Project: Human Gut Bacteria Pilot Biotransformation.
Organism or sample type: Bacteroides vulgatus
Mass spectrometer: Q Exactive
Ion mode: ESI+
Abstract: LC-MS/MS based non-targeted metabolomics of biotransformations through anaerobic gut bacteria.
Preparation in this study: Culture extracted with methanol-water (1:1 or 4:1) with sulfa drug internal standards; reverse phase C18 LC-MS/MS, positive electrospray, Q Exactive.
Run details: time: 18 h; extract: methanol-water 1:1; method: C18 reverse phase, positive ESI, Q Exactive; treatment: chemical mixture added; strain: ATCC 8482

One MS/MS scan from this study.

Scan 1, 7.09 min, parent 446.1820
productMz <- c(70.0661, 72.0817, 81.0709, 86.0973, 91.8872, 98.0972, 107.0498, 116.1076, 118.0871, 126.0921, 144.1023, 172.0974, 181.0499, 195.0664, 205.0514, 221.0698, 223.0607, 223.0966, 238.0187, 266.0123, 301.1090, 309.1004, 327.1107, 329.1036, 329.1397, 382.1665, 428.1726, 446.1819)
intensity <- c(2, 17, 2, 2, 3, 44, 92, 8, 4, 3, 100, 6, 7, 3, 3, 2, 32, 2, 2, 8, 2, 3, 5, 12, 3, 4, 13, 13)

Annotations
1 (446.1820): Ion C23H28NO8+, likely [M+H]+ of C23H27NO8; structure open. Likely class: Carboxylic acids and derivatives. (p = 0.98).
Annotated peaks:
446.1819: C23H28NO8+ precursor
428.1726: C23H26NO7+ (loss of H2O)
329.1036: C18H17O6+
223.0607: C11H11O5+
181.0499: C9H9O4+
172.0974: C8H14NO3+
144.1023: C7H14NO2+
118.0871: C5H12NO2+
116.1076: C6H14NO+
107.0498: C7H7O+
98.0972: C6H12N+
72.0817: C4H10N+
Candidates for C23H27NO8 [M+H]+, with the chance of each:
0.13 CC(Oc1cc(O)c(C(=O)CCc2ccc(O)cc2)c(O)c1)C(=O)NC(C(=O)O)C(C)C (in silico)
0.04 CC(Oc1cc(O)cc(O)c1C(=O)CCc1ccc(O)cc1)C(=O)NC(C(=O)O)C(C)C (in silico)
0.83 something else
